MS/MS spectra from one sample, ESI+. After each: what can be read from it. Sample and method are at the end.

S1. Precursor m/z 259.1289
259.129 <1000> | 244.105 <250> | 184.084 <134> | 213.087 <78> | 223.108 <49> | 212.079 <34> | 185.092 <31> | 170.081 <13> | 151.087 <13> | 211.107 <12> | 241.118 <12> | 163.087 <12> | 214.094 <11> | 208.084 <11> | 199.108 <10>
C11H19N2O5+; most likely C11H18N2O5 as [M+H]+. No structure assigned. RT = 0.8 min.
Candidates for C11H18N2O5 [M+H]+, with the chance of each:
aplysiapalythine C, CN=C1CC(O)(CO)CC(NCC(=O)O)=C1OC 29%
COC1=C(NC=C(O)CO)CC(O)(CO)CC1=N (in silico) 6%
none of these 65%
Peak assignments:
151.087 = C8H11N2O+
163.087 = C9H11N2O+
170.081 = C8H12NO3+
184.084 = C8H12N2O3+•
185.092 = C8H13N2O3+
199.108 = C9H15N2O3+
211.107 = C10H15N2O3+
212.079 = C9H12N2O4+•
213.087 = C9H13N2O4+
223.108 = C11H15N2O3+
241.118 = C11H17N2O4+
244.105 = C10H16N2O5+•
259.129 = C11H19N2O5+ precursor

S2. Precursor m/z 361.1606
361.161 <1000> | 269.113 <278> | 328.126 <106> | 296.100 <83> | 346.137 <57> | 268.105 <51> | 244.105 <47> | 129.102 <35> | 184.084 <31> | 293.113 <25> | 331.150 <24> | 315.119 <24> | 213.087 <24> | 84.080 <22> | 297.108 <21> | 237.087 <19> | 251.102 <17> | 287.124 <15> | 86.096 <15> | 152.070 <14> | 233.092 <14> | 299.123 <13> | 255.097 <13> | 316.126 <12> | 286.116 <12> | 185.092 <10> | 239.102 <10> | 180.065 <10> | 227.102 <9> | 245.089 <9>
C15H25N2O8+; most likely C15H24N2O8 as [M+H]+. No structure assigned. Class: Carboxylic acids and derivatives. RT = 0.8 min.
Peak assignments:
84.080 = C5H10N+
86.096 = C5H12N+
129.102 = C6H13N2O+
152.070 = C8H10NO2+
184.084 = C8H12N2O3+•
213.087 = C9H13N2O4+
233.092 = C12H13N2O3+
244.105 = C10H16N2O5+•
251.102 = C12H15N2O4+
255.097 = C11H15N2O5+
268.105 = C12H16N2O5+•
269.113 = C12H17N2O5+
287.124 = C12H19N2O6+
293.113 = C14H17N2O5+
296.100 = C13H16N2O6+•
297.108 = C13H17N2O6+
299.123 = C13H19N2O6+
315.119 = C13H19N2O7+
328.126 = C14H20N2O7+•
331.150 = C14H23N2O7+
346.137 = C14H22N2O8+•
361.161 = C15H25N2O8+ precursor

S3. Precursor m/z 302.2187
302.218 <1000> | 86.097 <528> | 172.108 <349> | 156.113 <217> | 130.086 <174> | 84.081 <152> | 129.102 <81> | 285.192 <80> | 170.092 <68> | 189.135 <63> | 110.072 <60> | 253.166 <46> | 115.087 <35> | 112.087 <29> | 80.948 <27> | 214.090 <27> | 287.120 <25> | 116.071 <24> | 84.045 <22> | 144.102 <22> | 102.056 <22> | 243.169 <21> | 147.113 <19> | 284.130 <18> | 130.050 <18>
C13H28N5O3+; most likely C13H27N5O3 as [M+H]+. No structure assigned. RT = 0.8 min.
Peak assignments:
84.045 = C4H6NO+
84.081 = C5H10N+
86.097 = C5H12N+
102.056 = C4H8NO2+
110.072 = C5H8N3+
112.087 = C5H10N3+
115.087 = C5H11N2O+
116.071 = C5H10NO2+
129.102 = C6H13N2O+
130.086 = C6H12NO2+
144.102 = C7H14NO2+
156.113 = C7H14N3O+
170.092 = C7H12N3O2+
172.108 = C7H14N3O2+
189.135 = C7H17N4O2+
253.166 = C12H21N4O2+
285.192 = C13H25N4O3+
302.218 = C13H28N5O3+ precursor

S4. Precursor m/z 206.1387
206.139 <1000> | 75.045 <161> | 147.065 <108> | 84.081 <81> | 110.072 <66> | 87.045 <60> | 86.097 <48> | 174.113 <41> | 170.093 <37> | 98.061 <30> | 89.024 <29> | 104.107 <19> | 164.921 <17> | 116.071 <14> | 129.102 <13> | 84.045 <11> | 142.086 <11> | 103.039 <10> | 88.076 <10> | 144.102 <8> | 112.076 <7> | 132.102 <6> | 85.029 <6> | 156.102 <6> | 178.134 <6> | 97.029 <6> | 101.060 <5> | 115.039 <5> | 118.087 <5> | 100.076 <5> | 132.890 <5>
Composition C9H20NO4+; not identified further. RT = 0.8 min.
Peak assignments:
75.045 = C3H7O2+
84.045 = C4H6NO+
84.081 = C5H10N+
86.097 = C5H12N+
87.045 = C4H7O2+
88.076 = C4H10NO+
89.024 = C3H5O3+
98.061 = C5H8NO+
103.039 = C4H7O3+
104.107 = C5H14NO+
116.071 = C5H10NO2+
142.086 = C7H12NO2+
144.102 = C7H14NO2+
147.065 = C6H11O4+
174.113 = C8H16NO3+
206.139 = C9H20NO4+ precursor

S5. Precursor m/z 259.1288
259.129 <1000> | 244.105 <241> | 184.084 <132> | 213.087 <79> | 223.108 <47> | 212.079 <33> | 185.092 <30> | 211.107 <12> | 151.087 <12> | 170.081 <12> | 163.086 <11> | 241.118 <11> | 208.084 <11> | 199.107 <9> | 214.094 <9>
C11H19N2O5+; most likely C11H18N2O5 as [M+H]+. No structure assigned. RT = 0.9 min.
Candidates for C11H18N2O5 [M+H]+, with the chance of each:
aplysiapalythine C, CN=C1CC(O)(CO)CC(NCC(=O)O)=C1OC 29%
COC1=C(NC=C(O)CO)CC(O)(CO)CC1=N (in silico) 6%
none of these 65%
Peak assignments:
151.087 = C8H11N2O+
163.086 = C9H11N2O+
170.081 = C8H12NO3+
184.084 = C8H12N2O3+•
185.092 = C8H13N2O3+
211.107 = C10H15N2O3+
212.079 = C9H12N2O4+•
213.087 = C9H13N2O4+
223.108 = C11H15N2O3+
241.118 = C11H17N2O4+
244.105 = C10H16N2O5+•
259.129 = C11H19N2O5+ precursor

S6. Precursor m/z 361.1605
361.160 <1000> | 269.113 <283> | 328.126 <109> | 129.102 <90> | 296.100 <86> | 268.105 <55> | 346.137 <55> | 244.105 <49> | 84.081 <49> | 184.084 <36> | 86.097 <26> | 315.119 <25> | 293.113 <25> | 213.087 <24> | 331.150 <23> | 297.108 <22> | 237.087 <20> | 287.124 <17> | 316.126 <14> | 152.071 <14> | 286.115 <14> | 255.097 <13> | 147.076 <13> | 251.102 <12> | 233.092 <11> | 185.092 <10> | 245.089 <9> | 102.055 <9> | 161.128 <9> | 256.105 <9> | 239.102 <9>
C15H25N2O8+; most likely C15H24N2O8 as [M+H]+. No structure assigned. RT = 0.9 min.
Peak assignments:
84.081 = C5H10N+
86.097 = C5H12N+
129.102 = C6H13N2O+
147.076 = C5H11N2O3+
152.071 = C8H10NO2+
184.084 = C8H12N2O3+•
213.087 = C9H13N2O4+
244.105 = C10H16N2O5+•
251.102 = C12H15N2O4+
255.097 = C11H15N2O5+
268.105 = C12H16N2O5+•
269.113 = C12H17N2O5+
287.124 = C12H19N2O6+
293.113 = C14H17N2O5+
296.100 = C13H16N2O6+•
297.108 = C13H17N2O6+
315.119 = C13H19N2O7+
328.126 = C14H20N2O7+•
331.150 = C14H23N2O7+
346.137 = C14H22N2O8+•
361.160 = C15H25N2O8+ precursor

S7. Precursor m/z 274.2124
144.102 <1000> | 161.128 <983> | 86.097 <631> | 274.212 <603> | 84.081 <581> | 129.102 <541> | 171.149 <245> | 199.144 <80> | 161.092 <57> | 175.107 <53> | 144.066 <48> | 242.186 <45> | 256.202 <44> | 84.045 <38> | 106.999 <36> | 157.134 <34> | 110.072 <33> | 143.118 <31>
Level 3: related to the [M+H]+ ion of H-Lys-Leu-OH, CC(C)CC(NC(=O)C(N)CCCCN)C(=O)O, with +CH2 (+14.0157 Da). So [M+H]+ of C13H27N3O3. The formula is firmer than the structure. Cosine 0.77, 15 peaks. RT = 0.9 min.
Peak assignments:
84.045 = C4H6NO+
84.081 = C5H10N+
86.097 = C5H12N+
129.102 = C6H13N2O+
143.118 = C7H15N2O+
144.066 = C6H10NO3+
144.102 = C7H14NO2+
157.134 = C8H17N2O+
161.092 = C6H13N2O3+
161.128 = C7H17N2O2+
242.186 = C12H24N3O2+
256.202 = C13H26N3O2+
274.212 = C13H28N3O3+ precursor

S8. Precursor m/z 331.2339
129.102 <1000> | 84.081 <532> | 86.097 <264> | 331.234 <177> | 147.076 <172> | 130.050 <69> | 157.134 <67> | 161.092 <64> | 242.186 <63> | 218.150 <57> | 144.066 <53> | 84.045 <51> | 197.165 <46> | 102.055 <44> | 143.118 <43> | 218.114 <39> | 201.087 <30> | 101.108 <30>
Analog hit: H-Lys-Leu-OH | CC(C)CC(NC(=O)C(N)CCCCN)C(=O)O | [M+H]+ | delta +71.0371 | +C3H5NO. Ion C15H31N4O4+, neutral C15H30N4O4. The scaffold is a hypothesis. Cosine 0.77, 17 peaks. RT = 1.0 min.
Peak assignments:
84.045 = C4H6NO+
84.081 = C5H10N+
86.097 = C5H12N+
101.108 = C5H13N2+
102.055 = C4H8NO2+
129.102 = C6H13N2O+
130.050 = C5H8NO3+
143.118 = C7H15N2O+
147.076 = C5H11N2O3+
157.134 = C8H17N2O+
197.165 = C11H21N2O+
201.087 = C8H13N2O4+
218.114 = C8H16N3O4+
218.150 = C9H20N3O3+
242.186 = C12H24N3O2+
331.234 = C15H31N4O4+ precursor

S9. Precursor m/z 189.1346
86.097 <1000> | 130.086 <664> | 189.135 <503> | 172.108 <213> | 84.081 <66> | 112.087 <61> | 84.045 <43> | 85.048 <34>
Composition C7H17N4O2+; not identified further. RT = 1.0 min.
Peak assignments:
84.045 = C4H6NO+
84.081 = C5H10N+
86.097 = C5H12N+
112.087 = C5H10N3+
130.086 = C6H12NO2+
172.108 = C7H14N3O2+
189.135 = C7H17N4O2+ precursor

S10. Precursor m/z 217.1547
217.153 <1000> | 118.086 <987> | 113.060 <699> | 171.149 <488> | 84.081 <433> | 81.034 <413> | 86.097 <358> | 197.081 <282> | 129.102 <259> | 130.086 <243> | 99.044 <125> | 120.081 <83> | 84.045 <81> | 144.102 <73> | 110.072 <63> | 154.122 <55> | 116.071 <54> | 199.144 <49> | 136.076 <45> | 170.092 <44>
C10H21N2O3+; most likely C10H20N2O3 as [M+H]+. No structure assigned. Class: Carboxylic acids and derivatives. RT = 1.0 min.
Peak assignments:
81.034 = C5H5O+
84.045 = C4H6NO+
84.081 = C5H10N+
86.097 = C5H12N+
99.044 = C5H7O2+
113.060 = C6H9O2+
116.071 = C5H10NO2+
118.086 = C5H12NO2+
129.102 = C6H13N2O+
130.086 = C6H12NO2+
136.076 = C8H10NO+
144.102 = C7H14NO2+
154.122 = C9H16NO+
171.149 = C9H19N2O+
199.144 = C10H19N2O2+
217.153 = C10H21N2O3+ precursor

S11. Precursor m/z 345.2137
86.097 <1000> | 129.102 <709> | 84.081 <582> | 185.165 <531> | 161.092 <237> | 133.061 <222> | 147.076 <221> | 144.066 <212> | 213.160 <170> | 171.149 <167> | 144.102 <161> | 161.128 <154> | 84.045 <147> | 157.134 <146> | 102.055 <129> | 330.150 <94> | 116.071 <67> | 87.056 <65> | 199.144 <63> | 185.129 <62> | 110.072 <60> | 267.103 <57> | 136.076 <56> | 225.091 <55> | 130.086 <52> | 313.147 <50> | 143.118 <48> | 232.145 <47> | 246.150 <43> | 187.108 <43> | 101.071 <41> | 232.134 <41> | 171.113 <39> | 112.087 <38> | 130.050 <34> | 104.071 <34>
C15H29N4O5+; most likely C15H28N4O5 as [M+H]+. No structure assigned. RT = 1.0 min.
Candidates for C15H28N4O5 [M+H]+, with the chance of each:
CC(C)CC(N)C(=O)NC(C)C(=O)NC(C)C(=O)NC(C)C(=O)O 10%
none of these 90%
Peak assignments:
84.045 = C4H6NO+
84.081 = C5H10N+
86.097 = C5H12N+
87.056 = C3H7N2O+
101.071 = C4H9N2O+
102.055 = C4H8NO2+
110.072 = C5H8N3+
116.071 = C5H10NO2+
129.102 = C6H13N2O+
130.086 = C6H12NO2+
133.061 = C4H9N2O3+
136.076 = C8H10NO+
143.118 = C7H15N2O+
144.066 = C6H10NO3+
144.102 = C7H14NO2+
147.076 = C5H11N2O3+
157.134 = C8H17N2O+
161.092 = C6H13N2O3+
161.128 = C7H17N2O2+
171.149 = C9H19N2O+
185.129 = C9H17N2O2+
185.165 = C10H21N2O+
187.108 = C8H15N2O3+
199.144 = C10H19N2O2+
213.160 = C11H21N2O2+
232.134 = C14H18NO2+
232.145 = C13H18N3O+

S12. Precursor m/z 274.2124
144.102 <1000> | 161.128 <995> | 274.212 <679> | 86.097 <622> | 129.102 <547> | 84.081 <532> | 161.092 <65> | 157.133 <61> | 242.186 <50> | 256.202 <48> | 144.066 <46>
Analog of isoleucyl-lysine (CCC(C)C(N)C(=O)NC(CCCCN)C(=O)O); mass difference +14.0157, +CH2. So [M+H]+ of C13H27N3O3. Probably one more CH2 (methylated form or homolog); the site is not known. The scaffold is a hypothesis. RT = 1.0 min.
Peak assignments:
84.081 = C5H10N+
86.097 = C5H12N+
129.102 = C6H13N2O+
144.066 = C6H10NO3+
144.102 = C7H14NO2+
157.133 = C8H17N2O+
161.128 = C7H17N2O2+
242.186 = C12H24N3O2+
256.202 = C13H26N3O2+
274.212 = C13H28N3O3+ precursor

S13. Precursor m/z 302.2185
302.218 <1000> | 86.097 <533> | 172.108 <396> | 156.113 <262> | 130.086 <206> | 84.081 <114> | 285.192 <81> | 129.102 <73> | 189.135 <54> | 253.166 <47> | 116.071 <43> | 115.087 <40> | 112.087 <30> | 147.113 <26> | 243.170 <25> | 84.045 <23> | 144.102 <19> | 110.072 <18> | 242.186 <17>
C13H28N5O3+; most likely C13H27N5O3 as [M+H]+. No structure assigned. RT = 1.1 min.
Peak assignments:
84.045 = C4H6NO+
84.081 = C5H10N+
86.097 = C5H12N+
112.087 = C5H10N3+
115.087 = C5H11N2O+
116.071 = C5H10NO2+
129.102 = C6H13N2O+
130.086 = C6H12NO2+
147.113 = C6H15N2O2+
156.113 = C7H14N3O+
172.108 = C7H14N3O2+
189.135 = C7H17N4O2+
243.170 = C12H23N2O3+
253.166 = C12H21N4O2+
285.192 = C13H25N4O3+
302.218 = C13H28N5O3+ precursor

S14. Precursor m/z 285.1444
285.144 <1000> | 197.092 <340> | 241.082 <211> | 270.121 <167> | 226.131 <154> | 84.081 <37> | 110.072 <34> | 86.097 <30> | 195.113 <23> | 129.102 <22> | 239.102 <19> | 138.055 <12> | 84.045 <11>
Neutral formula C13H20N2O5 ([M+H]+); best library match Palythene, SMILES CC=CNC1=C(OC)C(=NCC(=O)O)CC(O)(CO)C1. The isomer CCC=NC1=C(OC)C(=NCC(=O)O)CC(O)(CO)C1 fits about as well. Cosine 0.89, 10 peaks. RT = 1.1 min.
Peak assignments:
138.055 = C7H8NO2+
195.113 = C10H15N2O2+
197.092 = C9H13N2O3+
226.131 = C11H18N2O3+•
239.102 = C11H15N2O4+
241.082 = C10H13N2O5+
270.121 = C12H18N2O5+•
285.144 = C13H21N2O5+ precursor

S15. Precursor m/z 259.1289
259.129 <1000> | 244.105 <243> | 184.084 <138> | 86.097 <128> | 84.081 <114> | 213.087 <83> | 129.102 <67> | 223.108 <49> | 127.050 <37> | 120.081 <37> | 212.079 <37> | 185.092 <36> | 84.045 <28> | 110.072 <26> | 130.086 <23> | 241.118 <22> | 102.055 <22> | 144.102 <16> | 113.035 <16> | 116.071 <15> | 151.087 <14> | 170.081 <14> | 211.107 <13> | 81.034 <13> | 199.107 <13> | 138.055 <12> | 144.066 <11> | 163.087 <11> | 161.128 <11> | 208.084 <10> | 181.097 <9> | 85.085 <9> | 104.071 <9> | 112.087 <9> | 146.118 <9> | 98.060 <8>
C11H19N2O5+; most likely C11H18N2O5 as [M+H]+. No structure assigned. RT = 1.1 min.
Peak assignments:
81.034 = C5H5O+
84.045 = C4H6NO+
84.081 = C5H10N+
86.097 = C5H12N+
102.055 = C4H8NO2+
113.035 = C4H5N2O2+
116.071 = C5H10NO2+
127.050 = C5H7N2O2+
129.102 = C6H13N2O+
130.086 = C6H12NO2+
138.055 = C7H8NO2+
144.066 = C6H10NO3+
144.102 = C7H14NO2+
151.087 = C8H11N2O+
161.128 = C7H17N2O2+
163.087 = C9H11N2O+
170.081 = C8H12NO3+
184.084 = C8H12N2O3+•
185.092 = C8H13N2O3+
199.107 = C9H15N2O3+
211.107 = C10H15N2O3+
212.079 = C9H12N2O4+•
213.087 = C9H13N2O4+
223.108 = C11H15N2O3+
241.118 = C11H17N2O4+
244.105 = C10H16N2O5+•
259.129 = C11H19N2O5+ precursor

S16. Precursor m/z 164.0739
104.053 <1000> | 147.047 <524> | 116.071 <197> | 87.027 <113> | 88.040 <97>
Composition C6H14NO2S+; not identified further. RT = 1.1 min.
Peak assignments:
87.027 = C4H7S+
88.040 = C3H6NO2+
104.053 = C4H10NS+
116.071 = C5H10NO2+
147.047 = C6H11O2S+

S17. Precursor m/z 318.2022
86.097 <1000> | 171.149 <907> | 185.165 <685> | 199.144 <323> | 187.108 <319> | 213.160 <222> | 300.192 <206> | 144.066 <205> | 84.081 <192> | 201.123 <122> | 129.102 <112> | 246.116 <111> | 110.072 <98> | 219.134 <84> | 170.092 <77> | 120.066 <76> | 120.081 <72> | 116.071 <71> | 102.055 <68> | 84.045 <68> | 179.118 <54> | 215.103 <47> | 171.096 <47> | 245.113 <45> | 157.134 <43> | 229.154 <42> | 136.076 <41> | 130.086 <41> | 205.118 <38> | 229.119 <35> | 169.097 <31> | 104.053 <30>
C14H28N3O5+; most likely C14H27N3O5 as [M+H]+. No structure assigned. RT = 1.1 min.
Peak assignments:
84.045 = C4H6NO+
84.081 = C5H10N+
86.097 = C5H12N+
102.055 = C4H8NO2+
110.072 = C5H8N3+
116.071 = C5H10NO2+
129.102 = C6H13N2O+
130.086 = C6H12NO2+
136.076 = C8H10NO+
144.066 = C6H10NO3+
157.134 = C8H17N2O+
170.092 = C7H12N3O2+
171.149 = C9H19N2O+
185.165 = C10H21N2O+
187.108 = C8H15N2O3+
199.144 = C10H19N2O2+
201.123 = C9H17N2O3+
213.160 = C11H21N2O2+
215.103 = C9H15N2O4+
219.134 = C9H19N2O4+
229.154 = C11H21N2O3+
245.113 = C10H17N2O5+
300.192 = C14H26N3O4+

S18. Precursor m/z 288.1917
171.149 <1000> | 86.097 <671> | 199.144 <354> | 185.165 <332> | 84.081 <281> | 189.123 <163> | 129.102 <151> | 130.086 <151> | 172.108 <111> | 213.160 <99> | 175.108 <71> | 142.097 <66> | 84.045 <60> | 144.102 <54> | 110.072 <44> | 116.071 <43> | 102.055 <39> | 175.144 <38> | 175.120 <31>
C13H26N3O4+; most likely C13H25N3O4 as [M+H]+. No structure assigned. Class: Polypeptides. RT = 1.2 min.
Peak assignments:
84.045 = C4H6NO+
84.081 = C5H10N+
86.097 = C5H12N+
110.072 = C5H8N3+
116.071 = C5H10NO2+
129.102 = C6H13N2O+
130.086 = C6H12NO2+
142.097 = C6H12N3O+
144.102 = C7H14NO2+
171.149 = C9H19N2O+
172.108 = C7H14N3O2+
175.108 = C7H15N2O3+
185.165 = C10H21N2O+
189.123 = C8H17N2O3+
199.144 = C10H19N2O2+
213.160 = C11H21N2O2+

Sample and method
Source given for the study: Lingulodinium
MS platform: Q Exactive
Preparation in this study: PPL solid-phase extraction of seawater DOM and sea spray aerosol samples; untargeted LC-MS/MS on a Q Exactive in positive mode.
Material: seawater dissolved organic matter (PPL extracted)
Method: positive mode
Setting: coastal pier, red tide bloom
Dataset: Environmental Metabolomics from Red Tide, Spring 2020 at Scripps Pier (San Diego, Southern California), TOM + SSA
